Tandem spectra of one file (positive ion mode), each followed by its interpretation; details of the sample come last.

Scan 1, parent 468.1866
70.0657 29 C4H8N+
84.0814 22 C5H10N+
85.0290 61 C4H5O2+
107.0496 27 C7H7O+
110.0717 58
123.0443 77 C7H7O2+
130.0865 47 C6H12NO2+
136.0760 163 C8H10NO+
164.0709 147 C9H10NO2+
195.0805 23 C14H11O+
210.0920 49 C14H12NO+
238.0868 51 C15H12NO2+
240.1022 28 C15H14NO2+
241.1093 25
244.1334 145 C15H18NO2+
270.1129 135 C16H16NO3+ (loss of C6H14O7)
272.1283 119
288.1237 422 C16H18NO4+ (loss of C6H12O6)
289.1263 62
450.1772 117 C22H28NO9+ (loss of H2O)
451.1803 30
468.1873 999 C22H30NO10+ (precursor)
Annotation?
Likely formula C22H29NO10 ([M+H]+, ion C22H30NO10+). (p = 0.91). Retention time: 3.3 min.

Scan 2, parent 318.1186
70.0660 293 C4H8N+
81.0341 256 C5H5O+
84.0450 488 C4H6NO+
84.0815 303 C5H10N+
85.0291 350 C4H5O2+
107.0496 406 C7H7O+
109.0288 288 C6H5O2+
111.0444 249 C6H7O2+
121.0650 272 C8H9O+ (loss of C5H11NO7)
126.0554 999 C6H8NO2+ (loss of C7H12O6)
127.0396 293 C6H7O3+ (loss of C7H13NO5)
131.0496 390 C9H7O+ (loss of C4H13NO7)
137.0601 484 C8H9O2+ (loss of C5H11NO6)
138.0552 250 C7H8NO2+ (loss of C6H12O6)
156.0770 268
156.1022 249 C8H14NO2+ (loss of C5H6O6)
168.0660 378 C8H10NO3+ (loss of C5H10O5)
251.0554 903 C12H11O6+ (loss of CH9NO2)
269.0680 359
287.0767 739 C12H15O8+ (loss of CH5N)
301.0918 413
318.1185 685 C13H20NO8+ (precursor)
What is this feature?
Composition C13H20NO8+; not identified further. (p = 0.97). Retention time: 3.4 min.

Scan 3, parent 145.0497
55.0551 210 C4H7+ (loss of C2H2O4)
57.0344 154 C3H5O+ (loss of C3H4O3)
69.0343 550 C4H5O+ (loss of C2H4O3)
71.0499 312 C4H7O+ (loss of C2H2O3)
72.0452 300
80.0503 215
81.0342 763 C5H5O+ (loss of CH2O2 + H2O)
82.0658 382
83.0498 469 C5H7O+ (loss of CH2O3)
84.0451 200
85.0291 999 C4H5O2+ (loss of C2H4O2)
86.0607 235
97.0291 284 C5H5O2+ (loss of CH4O2)
98.0607 176
99.0447 794 C5H7O2+ (loss of CH2O2)
100.0763 447
110.0606 450
111.0445 416
127.0394 346 C6H7O3+ (loss of H2O)
128.0710 680
129.0550 302
145.0500 402 C6H9O4+ (precursor)
Best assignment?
Composition C6H9O4+; not identified further. (p = 1.00). Retention time: 3.4 min.

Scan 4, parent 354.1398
55.0187 47 C3H3O+
69.0343 240 C4H5O+
71.0499 59 C4H7O+
73.0292 88 C3H5O2+
81.0342 219 C5H5O+
85.0291 999 C4H5O2+
86.0323 48
87.0084 327 C3H3O3+
97.0291 427 C5H5O2+
99.0447 175 C5H7O2+
105.0188 771 C3H5O4+
109.0290 338 C6H5O2+
122.0717 59
127.0394 879 C6H7O3+
128.0426 79
145.0499 415 C6H9O4+
159.0292 235 C6H7O5+ (loss of C7H17NO5)
192.1024 49 C11H14NO2+ (loss of C2H10O8)
231.0505 287
232.0536 47
249.0611 187 C9H13O8+ (loss of C4H11NO2)
301.0929 123 C13H17O8+ (loss of 2 H2O + NH3)
What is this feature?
Likely formula C13H20O10 ([M+NH4]+, ion C13H24NO10+). (p = 0.98). Retention time: 3.4 min.

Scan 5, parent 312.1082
59.0499 255 C3H7O+
70.0659 455 C4H8N+
85.0291 993 C4H5O2+
86.0242 320 C3H4NO2+
97.0287 298 C5H5O2+
98.0603 223 C5H8NO+
100.0401 394 C4H6NO2+
107.0497 504 C7H7O+
127.0393 395 C6H7O3+ (loss of C8H11NO4)
128.0347 479 C5H6NO3+ (loss of C9H12O4)
133.0862 230 C6H13O3+ (loss of C8H5NO4)
134.0966 317 C9H12N+ (loss of C5H6O7)
137.0600 201 C8H9O2+ (loss of C6H9NO5)
146.0451 907 C5H8NO4+ (loss of C9H10O3)
163.1231 936
175.0605 341 C7H11O5+ (loss of C7H7NO2)
180.0884 607 C6H14NO5+ (loss of C8H4O2)
206.1022 428
222.1714 322
294.0969 257
295.1281 202
312.1079 999 C14H18NO7+ (precursor)
Best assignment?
Composition C14H18NO7+; not identified further. (p = 0.99). Retention time: 3.4 min.

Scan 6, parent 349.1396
69.0343 88 C4H5O+
81.0342 69 C5H5O+
85.0291 143 C4H5O2+
97.0290 135 C5H5O2+
100.0399 62 C4H6NO2+
127.0392 80 C6H7O3+
130.0655 359 C9H8N+
144.0810 248 C10H10N+
145.0757 77 C9H9N2+
170.0603 294 C11H8NO+ (loss of C6H13NO5)
172.0972 67 C8H14NO3+ (loss of C9H7NO3)
179.0818 86 C9H11N2O2+ (loss of C8H10O4)
187.0603 144 C8H11O5+ (loss of C9H10N2O)
188.0718 58 C11H10NO2+ (loss of C6H11NO4)
195.0921 130 C13H11N2+ (loss of C4H10O6)
210.0918 280 C14H12NO+ (loss of C3H9NO5)
218.1035 108 C9H16NO5+ (loss of C8H5NO)
258.1131 98 C15H16NO3+ (loss of C2H5NO3)
276.1235 318 C15H18NO4+ (loss of C2H3NO2)
331.1295 999 C17H19N2O5+ (loss of H2O)
332.1337 217
349.1424 295 C17H21N2O6+ (precursor)
Which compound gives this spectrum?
Likely formula C17H20N2O6 ([M+H]+, ion C17H21N2O6+). (p = 0.92). Retention time: 3.4 min.
Chance of each structure for C17H20N2O6 [M+H]+: O=CC(O)C(O)CC(O)C1NC(C(=O)O)Cc2c1[nH]c1ccccc21 (in silico), p=12% | not listed, p=88%

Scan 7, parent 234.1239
59.0612 23 C2H7N2+ (loss of C10H9NO2)
70.0659 119 C4H8N+ (loss of C8H8N2O2)
73.0292 27 C3H5O2+ (loss of C9H11N3)
74.0609 23 C3H8NO+ (loss of C9H8N2O)
83.0610 41 C4H7N2+ (loss of C8H9NO2)
84.0813 32 C5H10N+ (loss of C7H6N2O2)
85.0766 49 C4H9N2+ (loss of C8H7NO2)
97.0766 71 C5H9N2+ (loss of C7H7NO2)
101.0604 23 C5H9O2+ (loss of C7H7N3)
107.0496 111 C7H7O+ (loss of C5H9N3O)
110.0605 32 C6H8NO+ (loss of C6H8N2O)
128.0707 33 C6H10NO2+ (loss of C6H6N2)
129.1026 70 C6H13N2O+ (loss of C6H3NO)
132.0813 35 C9H10N+ (loss of C3H6N2O2)
150.0553 142 C8H8NO2+ (loss of C4H8N2)
174.0764 54
176.0712 67 C10H10NO2+ (loss of C2H6N2)
179.1066 35 C11H15O2+ (loss of CHN3)
188.0922 30
216.0663 29
217.0971 39 C12H13N2O2+ (loss of NH3)
234.1243 999 C12H16N3O2+ (precursor)
What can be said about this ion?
Composition C12H16N3O2+; not identified further. (p = 0.94). Retention time: 3.5 min.

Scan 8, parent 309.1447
60.0452 137 C2H6NO+
70.0658 211 C4H8N+
84.0814 96 C5H10N+
100.0763 95 C5H10NO+
107.0497 930 C7H7O+
108.0529 67
116.0711 871 C5H10NO2+ (loss of C10H11NO3)
117.0743 51
120.0805 31
136.0759 42 C8H10NO+ (loss of C7H11NO4)
150.0550 51 C8H8NO2+ (loss of C7H13NO3)
159.0766 61 C6H11N2O3+ (loss of C9H10O2)
185.0920 44 C8H13N2O3+ (loss of C7H8O2)
203.1028 999 C8H15N2O4+ (loss of C7H6O)
204.1066 106
206.0823 35
264.1216 80
291.1340 57
291.1635 35
292.1161 73
292.1646 38
309.1449 352 C15H21N2O5+ (precursor)
Annotation?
Likely formula C15H20N2O5 ([M+H]+, ion C15H21N2O5+). (p = 0.99). Retention time: 3.5 min.
Chance of each structure for C15H20N2O5 [M+H]+: O=C(O)C1CCCN1C(=O)C(CO)NCc1ccccc1O (in silico), p=11% | not listed, p=89%

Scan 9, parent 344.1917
59.0500 315 C3H7O+
69.0342 38
70.0660 133
81.0342 39
84.0814 73
85.0292 138 C4H5O2+
86.0970 28
87.0446 32
89.0603 150 C4H9O2+
97.0290 28
103.0759 441 C5H11O2+
107.0496 82 C7H7O+
133.0861 30
137.0596 40
143.0318 112
145.0499 24
165.1126 999 C7H17O4+ (loss of C6H13NO5)
166.1156 71
183.1130 94
201.1239 23
202.0688 31
319.6902 24
Identity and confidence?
Likely formula C13H26O9 ([M+NH4]+, ion C13H30NO9+). (p = 0.97). Retention time: 3.5 min.
Chance of each structure for C13H26O9 [M+NH4]+: COCCOCCOCCOC1OC(CO)C(O)C(O)C1O (in silico), p=16% | not listed, p=84%

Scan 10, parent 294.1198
72.0815 40
81.0342 102 C5H5O+
107.0498 45 C7H7O+ (loss of C5H9N5O3)
136.0621 999 C5H6N5+ (loss of C7H10O4)
137.0671 49
190.0865 33
277.1204 43
294.1212 28 C12H16N5O4+ (precursor)
Which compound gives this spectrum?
Ion C12H16N5O4+; neutral C12H15N5O4, RDBE 8; structure open. Retention time: 3.5 min.

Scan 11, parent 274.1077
69.0341 22
70.0658 54 C4H8N+
84.0450 41 C4H6NO+ (loss of C11H10O3)
84.0813 56 C5H10N+ (loss of C10H6O4)
86.0608 189 C4H8NO+ (loss of C11H8O3)
98.0608 42 C5H8NO+ (loss of C10H8O3)
107.0497 999 C7H7O+ (loss of C8H9NO3)
108.0529 96
115.0760 95 C6H11O2+ (loss of C9H5NO2)
121.0764 44
123.0443 25
126.0921 77 C7H12NO+ (loss of C8H4O3)
133.0654 84 C9H9O+ (loss of C6H7NO3)
150.0553 662 C8H8NO2+ (loss of C7H8O2)
151.0586 63
154.0976 68
156.0657 41 C7H10NO3+ (loss of C8H6O)
168.0657 274 C8H10NO3+ (loss of C7H6O)
256.0966 40
256.1188 47
257.1512 23
274.1096 117 C15H16NO4+ (precursor)
Annotation?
Likely formula C15H15NO4 ([M+H]+, ion C15H16NO4+). (p = 0.97). Retention time: 3.6 min.

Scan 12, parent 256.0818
70.0659 100 C4H8N+ (loss of C7H6O6)
84.0814 157 C5H10N+ (loss of C6H4O6)
99.0082 86 C4H3O3+ (loss of C7H11NO3)
107.0497 94 C7H7O+ (loss of C4H7NO5)
117.9960 245
123.0447 130 C7H7O2+ (loss of C4H7NO4)
124.0763 152 C7H10NO+ (loss of C4H4O5)
127.0395 494 C6H7O3+ (loss of C5H7NO3)
137.0600 84 C8H9O2+ (loss of C3H5NO4)
142.0503 999 C6H8NO3+ (loss of C5H6O3)
152.0345 240 C7H6NO3+ (loss of C4H8O3)
152.0709 92 C8H10NO2+ (loss of C3H4O4)
168.0662 105 C8H10NO3+ (loss of C3H4O3)
169.0319 89
178.0328 233
179.1184 116
194.0453 340 C9H8NO4+ (loss of C2H6O2)
198.0403 86 C8H8NO5+ (loss of C3H6O)
210.0585 89
220.0970 90
238.1069 160
240.0504 178 C10H10NO6+ (loss of CH4)
Best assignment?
Ion formula probably C11H14NO6+. (p = 0.77). Retention time: 3.6 min.

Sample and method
Source: Cyrtopodium glutiniferum
MS platform: Q Exactive Plus
Preparation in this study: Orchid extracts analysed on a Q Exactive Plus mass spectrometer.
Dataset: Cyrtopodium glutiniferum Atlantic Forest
